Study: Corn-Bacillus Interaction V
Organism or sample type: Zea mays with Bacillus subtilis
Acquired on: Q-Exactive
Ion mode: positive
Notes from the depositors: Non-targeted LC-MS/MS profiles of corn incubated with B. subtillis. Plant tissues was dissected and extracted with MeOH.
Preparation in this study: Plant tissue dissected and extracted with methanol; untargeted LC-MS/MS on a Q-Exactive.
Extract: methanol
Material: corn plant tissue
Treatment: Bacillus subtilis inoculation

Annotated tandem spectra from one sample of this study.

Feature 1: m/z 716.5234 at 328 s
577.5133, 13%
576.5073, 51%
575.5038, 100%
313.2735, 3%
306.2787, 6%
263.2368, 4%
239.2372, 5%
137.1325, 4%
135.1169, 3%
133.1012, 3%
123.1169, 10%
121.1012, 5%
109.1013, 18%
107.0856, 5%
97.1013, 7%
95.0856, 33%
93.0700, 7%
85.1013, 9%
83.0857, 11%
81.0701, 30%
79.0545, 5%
Lipid: PE 34:2 (C39H74NO8P, [M+H]+).
Peak assignments: 79.0545: C6H7+; 81.0701: C6H9+; 83.0857: C6H11+; 85.1013: C6H13+; 93.0700: C7H9+; 95.0856: C7H11+; 97.1013: C7H13+; 107.0856: C8H11+; 109.1013: C8H13+; 121.1012: C9H13+; 123.1169: C9H15+; 239.2372: C16H31O+; 263.2368: C18H31O+; 306.2787: C20H36NO+; 575.5038: C37H67O4+ (loss of C2H8NO4P)

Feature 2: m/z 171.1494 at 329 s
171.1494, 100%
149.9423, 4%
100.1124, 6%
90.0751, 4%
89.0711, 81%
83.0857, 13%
C9H19N2O+; most likely C9H18N2O as [M+H]+. No structure assigned. Confidence 0.92.
Peak assignments: 83.0857: C6H11+ (loss of C3H8N2O); 89.0711: C3H9N2O+ (loss of C6H10); 100.1124: C6H14N+ (loss of C3H5NO); 171.1494: precursor
Chance of each structure for C9H18N2O [M+H]+: 2-amino-N-cyclohexylpropanamide, CC(N)C(=O)NC1CCCCC1: 8%; 2-(methylamino)-N-(1-methylcyclopentyl)acetamide, CNCC(=O)NC1(C)CCCC1: 4%; 1-Cyclohexyl-3-ethylurea, CCNC(=O)NC1CCCCC1: 4%; not listed: 84%

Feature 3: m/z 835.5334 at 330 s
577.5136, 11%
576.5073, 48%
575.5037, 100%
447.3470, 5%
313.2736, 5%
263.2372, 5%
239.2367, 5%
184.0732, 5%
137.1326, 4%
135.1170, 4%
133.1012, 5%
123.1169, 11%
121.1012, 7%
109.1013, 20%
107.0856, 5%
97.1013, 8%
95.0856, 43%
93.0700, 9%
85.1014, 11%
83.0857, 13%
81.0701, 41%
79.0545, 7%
C43H80O13P+; most likely C43H79O13P as [M+H]+. No structure assigned. Class: Glycerophospholipids. Confidence 0.97.
Peak assignments: 79.0545: C6H7+; 81.0701: C6H9+; 83.0857: C6H11+; 85.1014: C6H13+; 93.0700: C7H9+; 95.0856: C7H11+; 97.1013: C7H13+; 107.0856: C8H11+; 109.1013: C8H13+; 121.1012: C9H13+; 123.1169: C9H15+; 133.1012: C10H13+; 135.1170: C10H15+; 137.1326: C10H17+; 239.2367: C16H31O+; 263.2372: C18H31O+; 313.2736: C19H37O3+; 447.3470: C28H47O4+; 575.5037: C37H67O4+

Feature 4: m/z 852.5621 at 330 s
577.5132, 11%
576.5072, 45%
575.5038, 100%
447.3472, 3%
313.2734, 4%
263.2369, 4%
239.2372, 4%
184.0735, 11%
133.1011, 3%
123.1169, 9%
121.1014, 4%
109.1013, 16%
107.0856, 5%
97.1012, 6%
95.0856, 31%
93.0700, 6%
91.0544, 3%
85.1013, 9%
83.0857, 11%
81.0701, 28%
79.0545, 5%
phosphatidylinositol; PI 34:2; C43H79O13P; [M+NH4]+.
Peak assignments: 79.0545: C6H7+; 81.0701: C6H9+; 83.0857: C6H11+; 85.1013: C6H13+; 93.0700: C7H9+; 95.0856: C7H11+; 97.1012: C7H13+; 107.0856: C8H11+; 109.1013: C8H13+; 121.1014: C9H13+; 123.1169: C9H15+; 239.2372: C16H31O+; 575.5038: C37H67O4+

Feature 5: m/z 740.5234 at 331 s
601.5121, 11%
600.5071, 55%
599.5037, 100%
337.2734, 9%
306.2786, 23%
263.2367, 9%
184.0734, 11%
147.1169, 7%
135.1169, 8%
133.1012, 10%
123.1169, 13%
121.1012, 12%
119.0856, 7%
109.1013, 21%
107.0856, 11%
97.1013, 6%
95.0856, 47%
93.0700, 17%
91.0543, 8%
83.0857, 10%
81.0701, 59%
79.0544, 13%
Composition C41H75NO8P+; not identified further. Class: Glycerophospholipids. Confidence 1.00.
Peak assignments: 79.0544: C6H7+; 81.0701: C6H9+; 83.0857: C6H11+; 91.0543: C7H7+; 93.0700: C7H9+; 95.0856: C7H11+; 97.1013: C7H13+; 107.0856: C8H11+; 109.1013: C8H13+; 119.0856: C9H11+; 121.1012: C9H13+; 123.1169: C9H15+; 133.1012: C10H13+; 135.1169: C10H15+; 147.1169: C11H15+; 184.0734: C5H15NO4P+; 263.2367: C18H31O+; 306.2786: C20H36NO+; 337.2734: C21H37O3+; 599.5037: C39H67O4+ (loss of C2H8NO4P)

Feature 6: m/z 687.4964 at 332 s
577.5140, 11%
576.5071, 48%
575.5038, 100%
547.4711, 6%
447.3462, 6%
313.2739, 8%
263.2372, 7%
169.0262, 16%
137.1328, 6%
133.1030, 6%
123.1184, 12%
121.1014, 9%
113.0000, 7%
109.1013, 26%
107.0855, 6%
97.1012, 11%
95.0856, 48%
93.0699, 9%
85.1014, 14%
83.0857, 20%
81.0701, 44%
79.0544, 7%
C38H72O8P+; most likely C38H71O8P as [M+H]+. No structure assigned. Class: Glycerophospholipids. Confidence 0.97.
Peak assignments: 79.0544: C6H7+; 81.0701: C6H9+; 83.0857: C6H11+; 85.1014: C6H13+; 93.0699: C7H9+; 95.0856: C7H11+; 97.1012: C7H13+; 107.0855: C8H11+; 109.1013: C8H13+; 113.0000: CH6O4P+; 121.1014: C9H13+; 137.1328: C10H17+; 169.0262: C4H10O5P+; 263.2372: C18H31O+; 313.2739: C19H37O3+; 447.3462: C28H47O4+; 547.4711: C35H63O4+ (loss of C3H9O4P); 575.5038: C37H67O4+ (loss of CH5O4P)
Chance of each structure for C38H71O8P [M+H]+: CCCCCC=CCC=CCCCCCCCC(=O)OC(COC(=O)CCCCCCCCCCCCCCC)COP(=O)(O)OC: 30%; CCCCCC=CCC=CCCCCCCCC(=O)OCC(COP(=O)(O)OC)OC(=O)CCCCCCCCCCCCCCC (in silico): 5%; not listed: 65%

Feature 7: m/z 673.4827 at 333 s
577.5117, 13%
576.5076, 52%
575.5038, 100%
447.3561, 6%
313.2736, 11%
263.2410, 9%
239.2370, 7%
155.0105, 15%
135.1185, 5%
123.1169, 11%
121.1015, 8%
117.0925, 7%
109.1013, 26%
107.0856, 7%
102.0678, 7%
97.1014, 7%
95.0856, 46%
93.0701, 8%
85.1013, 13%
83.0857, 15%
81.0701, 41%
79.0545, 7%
C37H70O8P+; most likely C37H69O8P as [M+H]+. No structure assigned. Class: Glycerophospholipids. Confidence 0.97.
Peak assignments: 79.0545: C6H7+; 81.0701: C6H9+; 83.0857: C6H11+; 85.1013: C6H13+; 93.0701: C7H9+; 95.0856: C7H11+; 97.1014: C7H13+; 107.0856: C8H11+; 109.1013: C8H13+; 121.1015: C9H13+; 123.1169: C9H15+; 155.0105: C3H8O5P+; 239.2370: C16H31O+; 313.2736: C19H37O3+; 575.5038: C37H67O4+ (loss of H3PO4)

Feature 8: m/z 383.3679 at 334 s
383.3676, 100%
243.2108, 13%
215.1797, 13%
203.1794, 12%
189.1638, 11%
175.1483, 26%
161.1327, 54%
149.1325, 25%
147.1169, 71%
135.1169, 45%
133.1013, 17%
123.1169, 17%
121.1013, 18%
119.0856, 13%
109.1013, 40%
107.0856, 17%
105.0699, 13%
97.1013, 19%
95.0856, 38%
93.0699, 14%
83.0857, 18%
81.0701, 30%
Composition C28H47+; not identified further. Class: Steroids and steroid derivatives. Confidence 1.00.
Peak assignments: 81.0701: C6H9+; 83.0857: C6H11+; 93.0699: C7H9+; 95.0856: C7H11+; 97.1013: C7H13+; 105.0699: C8H9+; 107.0856: C8H11+; 109.1013: C8H13+; 119.0856: C9H11+; 121.1013: C9H13+; 123.1169: C9H15+; 133.1013: C10H13+; 135.1169: C10H15+; 147.1169: C11H15+; 149.1325: C11H17+; 161.1327: C12H17+; 175.1483: C13H19+; 189.1638: C14H21+ (loss of C14H26); 203.1794: C15H23+ (loss of C13H24); 215.1797: C16H23+ (loss of C12H24); 243.2108: C18H27+ (loss of C10H20); 383.3676: precursor
Chance of each structure: Campesterol, CC(C)C(C)CCC(C)C1CCC2C3CC=C4CC(O)CCC4(C)C3CCC12C as [M+H-H2O]+: 26%; 6alpha-hydroxycampestanol, CC(C)C(C)CCC(C)C1CCC2C3CC(O)C4CC(O)CCC4(C)C3CCC12C as [M+H-2H2O]+: 4%; not listed: 70%

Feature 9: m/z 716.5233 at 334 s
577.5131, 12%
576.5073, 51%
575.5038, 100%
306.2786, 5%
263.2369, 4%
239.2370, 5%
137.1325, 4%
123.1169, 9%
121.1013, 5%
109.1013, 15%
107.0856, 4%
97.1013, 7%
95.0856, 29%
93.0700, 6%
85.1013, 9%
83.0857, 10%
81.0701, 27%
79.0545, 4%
Fragments are those of a phosphatidylethanolamine. Mass fits PE 34:2, C39H74NO8P, as [M+H]+.
Peak assignments: 81.0701: C6H9+; 83.0857: C6H11+; 85.1013: C6H13+; 93.0700: C7H9+; 95.0856: C7H11+; 97.1013: C7H13+; 109.1013: C8H13+; 121.1013: C9H13+; 123.1169: C9H15+; 239.2370: C16H31O+; 263.2369: C18H31O+; 306.2786: C20H36NO+; 575.5038: C37H67O4+ (loss of C2H8NO4P)

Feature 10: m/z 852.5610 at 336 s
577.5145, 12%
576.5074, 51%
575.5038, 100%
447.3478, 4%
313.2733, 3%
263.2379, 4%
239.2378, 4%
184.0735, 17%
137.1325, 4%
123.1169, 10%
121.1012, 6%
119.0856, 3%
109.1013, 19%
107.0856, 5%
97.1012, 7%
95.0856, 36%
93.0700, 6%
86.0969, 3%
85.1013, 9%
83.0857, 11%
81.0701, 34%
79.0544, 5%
phosphatidylinositol; PI 34:2; C43H79O13P; [M+NH4]+. Sum composition; the individual chains are not resolved.
Peak assignments: 79.0544: C6H7+; 81.0701: C6H9+; 83.0857: C6H11+; 85.1013: C6H13+; 93.0700: C7H9+; 95.0856: C7H11+; 97.1012: C7H13+; 107.0856: C8H11+; 109.1013: C8H13+; 121.1012: C9H13+; 123.1169: C9H15+; 137.1325: C10H17+; 239.2378: C16H31O+; 263.2379: C18H31O+; 447.3478: C28H47O4+; 575.5038: C37H67O4+

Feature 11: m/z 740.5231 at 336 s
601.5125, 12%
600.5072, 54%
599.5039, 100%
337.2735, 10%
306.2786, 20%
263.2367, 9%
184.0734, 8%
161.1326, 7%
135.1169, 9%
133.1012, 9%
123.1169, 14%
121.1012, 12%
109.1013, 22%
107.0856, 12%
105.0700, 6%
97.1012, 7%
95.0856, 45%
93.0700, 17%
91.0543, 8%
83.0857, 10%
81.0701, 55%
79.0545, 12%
Composition C41H75NO8P+; not identified further. Class: Glycerophospholipids. Confidence 1.00.
Peak assignments: 79.0545: C6H7+; 81.0701: C6H9+; 83.0857: C6H11+; 91.0543: C7H7+; 93.0700: C7H9+; 95.0856: C7H11+; 97.1012: C7H13+; 105.0700: C8H9+; 107.0856: C8H11+; 109.1013: C8H13+; 121.1012: C9H13+; 123.1169: C9H15+; 133.1012: C10H13+; 135.1169: C10H15+; 161.1326: C12H17+; 184.0734: C5H15NO4P+; 263.2367: C18H31O+; 306.2786: C20H36NO+; 337.2735: C21H37O3+; 599.5039: C39H67O4+ (loss of C2H8NO4P)

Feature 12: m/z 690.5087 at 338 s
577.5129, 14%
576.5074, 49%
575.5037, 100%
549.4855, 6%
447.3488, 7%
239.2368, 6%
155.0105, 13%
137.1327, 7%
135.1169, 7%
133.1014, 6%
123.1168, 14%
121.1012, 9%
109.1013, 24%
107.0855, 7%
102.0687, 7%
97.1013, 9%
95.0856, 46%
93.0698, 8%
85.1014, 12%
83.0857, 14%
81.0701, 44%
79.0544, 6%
Composition C37H73NO8P+; not identified further. Class: Glycerophospholipids. Confidence 1.00.
Peak assignments: 79.0544: C6H7+; 81.0701: C6H9+; 83.0857: C6H11+; 85.1014: C6H13+; 93.0698: C7H9+; 95.0856: C7H11+; 97.1013: C7H13+; 107.0855: C8H11+; 109.1013: C8H13+; 121.1012: C9H13+; 123.1168: C9H15+; 133.1014: C10H13+; 135.1169: C10H15+; 137.1327: C10H17+; 155.0105: C3H8O5P+; 239.2368: C16H31O+; 549.4855: C35H65O4+ (loss of C2H8NO4P)

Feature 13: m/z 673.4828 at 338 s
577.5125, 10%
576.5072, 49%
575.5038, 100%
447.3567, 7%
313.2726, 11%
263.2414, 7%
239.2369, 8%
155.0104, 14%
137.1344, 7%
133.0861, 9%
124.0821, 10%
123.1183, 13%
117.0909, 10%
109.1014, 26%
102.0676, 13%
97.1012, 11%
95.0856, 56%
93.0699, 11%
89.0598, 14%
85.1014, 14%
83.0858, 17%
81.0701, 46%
C37H70O8P+; most likely C37H69O8P as [M+H]+. No structure assigned. Class: Glycerophospholipids. Confidence 0.96.
Peak assignments: 81.0701: C6H9+; 83.0858: C6H11+; 85.1014: C6H13+; 93.0699: C7H9+; 95.0856: C7H11+; 97.1012: C7H13+; 109.1014: C8H13+; 117.0909: C6H13O2+; 155.0104: C3H8O5P+; 239.2369: C16H31O+; 313.2726: C19H37O3+; 575.5038: C37H67O4+ (loss of H3PO4)

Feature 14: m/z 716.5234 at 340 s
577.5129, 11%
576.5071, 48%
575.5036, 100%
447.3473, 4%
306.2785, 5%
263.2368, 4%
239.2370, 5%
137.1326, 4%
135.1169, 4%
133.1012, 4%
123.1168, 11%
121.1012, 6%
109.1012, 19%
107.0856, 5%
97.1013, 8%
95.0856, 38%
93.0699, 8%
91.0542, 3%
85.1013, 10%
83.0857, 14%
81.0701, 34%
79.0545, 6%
phosphatidylethanolamine; PE 34:2; C39H74NO8P; [M+H]+.
Peak assignments: 79.0545: C6H7+; 81.0701: C6H9+; 83.0857: C6H11+; 85.1013: C6H13+; 93.0699: C7H9+; 95.0856: C7H11+; 97.1013: C7H13+; 107.0856: C8H11+; 109.1012: C8H13+; 121.1012: C9H13+; 123.1168: C9H15+; 133.1012: C10H13+; 137.1326: C10H17+; 239.2370: C16H31O+; 263.2368: C18H31O+; 306.2785: C20H36NO+; 575.5036: C37H67O4+ (loss of C2H8NO4P)

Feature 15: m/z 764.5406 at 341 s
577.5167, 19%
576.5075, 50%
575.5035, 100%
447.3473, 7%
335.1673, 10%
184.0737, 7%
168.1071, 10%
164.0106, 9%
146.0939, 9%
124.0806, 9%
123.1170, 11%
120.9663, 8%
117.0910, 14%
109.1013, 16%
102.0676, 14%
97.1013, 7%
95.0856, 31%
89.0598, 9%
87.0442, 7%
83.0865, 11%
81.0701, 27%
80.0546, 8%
Level 3: PG 34:2 | C40H75O10P | [M+NH4]+.
Peak assignments: 81.0701: C6H9+; 83.0865: C6H11+; 87.0442: C4H7O2+; 95.0856: C7H11+; 97.1013: C7H13+; 109.1013: C8H13+; 117.0910: C6H13O2+; 123.1170: C9H15+; 164.0106: C4H7NO4P+; 575.5035: C37H67O4+ (loss of C3H12NO6P); 577.5167: C37H69O4+ (loss of C3H10NO6P)

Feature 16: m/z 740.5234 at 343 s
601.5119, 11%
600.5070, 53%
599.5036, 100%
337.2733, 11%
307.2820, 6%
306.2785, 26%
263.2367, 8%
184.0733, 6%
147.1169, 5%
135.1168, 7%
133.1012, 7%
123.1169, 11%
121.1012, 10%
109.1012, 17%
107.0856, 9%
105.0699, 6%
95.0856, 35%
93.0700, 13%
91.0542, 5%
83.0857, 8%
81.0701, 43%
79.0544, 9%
Composition C41H75NO8P+; not identified further. Class: Glycerophospholipids. Confidence 1.00.
Peak assignments: 79.0544: C6H7+; 81.0701: C6H9+; 83.0857: C6H11+; 91.0542: C7H7+; 93.0700: C7H9+; 95.0856: C7H11+; 105.0699: C8H9+; 107.0856: C8H11+; 109.1012: C8H13+; 121.1012: C9H13+; 123.1169: C9H15+; 133.1012: C10H13+; 135.1168: C10H15+; 147.1169: C11H15+; 184.0733: C5H15NO4P+; 263.2367: C18H31O+; 306.2785: C20H36NO+; 337.2733: C21H37O3+; 599.5036: C39H67O4+ (loss of C2H8NO4P)

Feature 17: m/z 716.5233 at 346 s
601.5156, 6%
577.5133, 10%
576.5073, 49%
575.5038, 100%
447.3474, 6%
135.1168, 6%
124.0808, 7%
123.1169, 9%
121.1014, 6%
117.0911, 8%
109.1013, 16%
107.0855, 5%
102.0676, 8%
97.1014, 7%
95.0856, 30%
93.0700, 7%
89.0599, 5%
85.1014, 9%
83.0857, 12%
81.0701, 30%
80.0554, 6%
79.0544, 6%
PE 34:2, C39H74NO8P, [M+H]+; phosphatidylethanolamine by its class-specific fragments.
Peak assignments: 79.0544: C6H7+; 81.0701: C6H9+; 83.0857: C6H11+; 85.1014: C6H13+; 93.0700: C7H9+; 95.0856: C7H11+; 97.1014: C7H13+; 107.0855: C8H11+; 109.1013: C8H13+; 117.0911: C6H13O2+; 121.1014: C9H13+; 123.1169: C9H15+; 135.1168: C10H15+; 447.3474: C28H47O4+; 575.5038: C37H67O4+ (loss of C2H8NO4P)

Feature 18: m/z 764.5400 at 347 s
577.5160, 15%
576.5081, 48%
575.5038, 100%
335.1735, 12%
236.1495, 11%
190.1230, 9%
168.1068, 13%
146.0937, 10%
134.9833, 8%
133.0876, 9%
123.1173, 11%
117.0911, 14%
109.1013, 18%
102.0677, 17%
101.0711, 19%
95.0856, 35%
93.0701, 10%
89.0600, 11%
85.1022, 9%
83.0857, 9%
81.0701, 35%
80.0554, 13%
Fragments are those of a phosphatidylglycerol (or its isomer BMP). Mass fits PG 34:2, C40H75O10P, as [M+NH4]+.
Peak assignments: 81.0701: C6H9+; 83.0857: C6H11+; 85.1022: C6H13+; 93.0701: C7H9+; 95.0856: C7H11+; 109.1013: C8H13+; 117.0911: C6H13O2+; 123.1173: C9H15+; 134.9833: C3H4O4P+; 190.1230: C12H16NO+; 236.1495: C10H22NO5+; 335.1735: C18H25NO5+•; 575.5038: C37H67O4+ (loss of C3H12NO6P); 577.5160: C37H69O4+ (loss of C3H10NO6P)

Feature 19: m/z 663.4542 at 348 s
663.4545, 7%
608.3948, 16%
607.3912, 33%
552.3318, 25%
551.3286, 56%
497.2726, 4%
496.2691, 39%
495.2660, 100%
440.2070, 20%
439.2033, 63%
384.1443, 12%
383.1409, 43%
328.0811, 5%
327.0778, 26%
C42H63O4P, seen as [M+H]+. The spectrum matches Tris(2,4-di-tert-butylphenyl)phosphate, CC(C)(C)c1ccc(OP(=O)(Oc2ccc(C(C)(C)C)cc2C(C)(C)C)Oc2ccc(C(C)(C)C)cc2C(C)(C)C)c(C(C)(C)C)c1 (MSI level 2). Compound class: Organic acids and derivatives > Organic phosphoric acids and derivatives.
Peak assignments: 327.0778: C18H16O4P+; 383.1409: C22H24O4P+; 439.2033: C26H32O4P+; 495.2660: C30H40O4P+ (loss of C12H24); 551.3286: C34H48O4P+ (loss of C8H16); 607.3912: C38H56O4P+ (loss of C4H8); 663.4545: precursor

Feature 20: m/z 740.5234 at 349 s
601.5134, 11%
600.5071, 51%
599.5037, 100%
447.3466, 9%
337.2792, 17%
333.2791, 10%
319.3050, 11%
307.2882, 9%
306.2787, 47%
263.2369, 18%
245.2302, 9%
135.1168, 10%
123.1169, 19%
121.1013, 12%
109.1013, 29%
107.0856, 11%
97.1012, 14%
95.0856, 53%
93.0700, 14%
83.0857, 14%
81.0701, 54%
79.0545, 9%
Composition C41H75NO8P+; not identified further. Class: Glycerophospholipids. Confidence 1.00.
Peak assignments: 79.0545: C6H7+; 81.0701: C6H9+; 83.0857: C6H11+; 93.0700: C7H9+; 95.0856: C7H11+; 97.1012: C7H13+; 107.0856: C8H11+; 109.1013: C8H13+; 121.1013: C9H13+; 123.1169: C9H15+; 135.1168: C10H15+; 263.2369: C18H31O+; 306.2787: C20H36NO+; 333.2791: C22H37O2+; 447.3466: C28H47O4+; 599.5037: C39H67O4+ (loss of C2H8NO4P)
